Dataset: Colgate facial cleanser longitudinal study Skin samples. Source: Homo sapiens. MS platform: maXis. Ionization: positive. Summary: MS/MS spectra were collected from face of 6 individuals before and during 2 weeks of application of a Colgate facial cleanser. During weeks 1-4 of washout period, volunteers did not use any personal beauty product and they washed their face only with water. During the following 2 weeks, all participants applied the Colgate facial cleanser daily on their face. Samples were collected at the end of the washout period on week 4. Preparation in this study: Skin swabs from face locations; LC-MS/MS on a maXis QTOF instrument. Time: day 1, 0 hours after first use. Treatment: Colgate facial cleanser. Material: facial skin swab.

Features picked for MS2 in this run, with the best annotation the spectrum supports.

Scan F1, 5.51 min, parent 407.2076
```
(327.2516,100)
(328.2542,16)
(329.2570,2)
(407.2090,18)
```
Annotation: C17H36NaO7S+; most likely C17H36O7S as [M+Na]+. No structure assigned. Class: Organic sulfuric acids and derivatives. Confidence 0.94.
Peak assignments: 407.2090 C17H36NaO7S+ precursor; 327.2516 C17H36NaO4+ loss of SO3
Candidates for C17H36O7S [M+Na]+, with the chance of each: 2-[2-(2-undecoxyethoxy)ethoxy]ethyl hydrogen sulfate, CCCCCCCCCCCOCCOCCOCCOS(=O)(=O)O (0.46); none of these (0.54)

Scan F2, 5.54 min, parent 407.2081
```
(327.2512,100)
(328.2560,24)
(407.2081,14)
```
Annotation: C17H36NaO7S+; most likely C17H36O7S as [M+Na]+. No structure assigned. Class: Organic sulfuric acids and derivatives. Confidence 0.94.
Peak assignments: 407.2081 C17H36NaO7S+ precursor; 327.2512 C17H36NaO4+ loss of SO3
Candidates for C17H36O7S [M+Na]+, with the chance of each: 2-[2-(2-undecoxyethoxy)ethoxy]ethyl hydrogen sulfate, CCCCCCCCCCCOCCOCCOCCOS(=O)(=O)O (0.46); none of these (0.54)

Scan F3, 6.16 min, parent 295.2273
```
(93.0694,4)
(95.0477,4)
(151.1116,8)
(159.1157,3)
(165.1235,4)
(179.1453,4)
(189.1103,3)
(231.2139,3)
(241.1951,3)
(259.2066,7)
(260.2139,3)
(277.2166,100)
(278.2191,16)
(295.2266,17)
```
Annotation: C18H31O3+; most likely C18H30O3 as [M+H]+. No structure assigned. Confidence 0.84.
Peak assignments: 295.2266 C18H31O3+ precursor; 277.2166 C18H29O2+ loss of H2O; 259.2066 C18H27O+ loss of 2 H2O; 151.1116 C10H15O+; 95.0477 C6H7O+

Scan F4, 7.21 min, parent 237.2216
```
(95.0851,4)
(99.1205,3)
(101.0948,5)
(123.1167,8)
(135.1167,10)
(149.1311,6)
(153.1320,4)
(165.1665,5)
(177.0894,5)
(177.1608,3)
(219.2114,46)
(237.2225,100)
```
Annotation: Ion formula C16H29O+; adduct and structure open. Confidence 1.00.
Peak assignments: 237.2225 C16H29O+ precursor; 219.2114 C16H27+ loss of H2O; 149.1311 C11H17+ loss of C5H12O; 135.1167 C10H15+; 123.1167 C9H15+; 101.0948 C6H13O+; 95.0851 C7H11+

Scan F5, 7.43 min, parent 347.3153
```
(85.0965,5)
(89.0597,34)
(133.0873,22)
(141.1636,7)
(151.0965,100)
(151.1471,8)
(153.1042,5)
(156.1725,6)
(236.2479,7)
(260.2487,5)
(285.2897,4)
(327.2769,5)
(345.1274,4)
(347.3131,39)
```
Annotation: C20H43O4+; most likely C20H42O4 as [M+H]+. No structure assigned. Class: Organooxygen compounds. Confidence 0.93.
Peak assignments: 347.3131 C20H43O4+ precursor; 151.1471 C11H19+; 151.0965 C6H15O4+; 141.1636 C10H21+
Candidates for C20H42O4 [M+H]+, with the chance of each: 2-[2-(2-tetradecoxyethoxy)ethoxy]ethanol, CCCCCCCCCCCCCCOCCOCCOCCO (0.59); none of these (0.41)

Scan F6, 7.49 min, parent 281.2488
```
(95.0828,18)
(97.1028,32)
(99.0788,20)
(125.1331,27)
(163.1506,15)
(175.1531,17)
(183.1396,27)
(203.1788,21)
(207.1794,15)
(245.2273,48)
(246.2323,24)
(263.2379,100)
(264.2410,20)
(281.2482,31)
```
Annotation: Ion formula C18H33O2+; adduct and structure open. Confidence 0.96.
Peak assignments: 281.2482 C18H33O2+ precursor; 263.2379 C18H31O+ loss of H2O; 245.2273 C18H29+ loss of 2 H2O; 203.1788 C15H23+ loss of C3H10O2; 125.1331 C9H17+

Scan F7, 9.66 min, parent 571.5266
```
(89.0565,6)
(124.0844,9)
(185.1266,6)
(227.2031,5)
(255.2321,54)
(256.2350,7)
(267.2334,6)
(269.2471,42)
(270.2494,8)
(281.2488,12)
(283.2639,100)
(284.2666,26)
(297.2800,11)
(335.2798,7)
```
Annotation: C35H71O5+; most likely C35H70O5 as [M+H]+. No structure assigned. Confidence 0.93.
Peak assignments: 335.2798 C18H39O5+; 297.2800 C19H37O2+; 283.2639 C18H35O2+; 281.2488 C18H33O2+; 269.2471 C17H33O2+; 267.2334 C17H31O2+; 255.2321 C16H31O2+

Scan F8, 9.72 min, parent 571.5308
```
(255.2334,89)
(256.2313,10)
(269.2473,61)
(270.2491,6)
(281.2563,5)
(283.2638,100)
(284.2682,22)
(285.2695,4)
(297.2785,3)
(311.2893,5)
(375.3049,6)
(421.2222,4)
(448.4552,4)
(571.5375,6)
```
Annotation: C35H71O5+; most likely C35H70O5 as [M+H]+. No structure assigned. Confidence 0.93.
Peak assignments: 283.2638 C18H35O2+; 269.2473 C17H33O2+; 255.2334 C16H31O2+
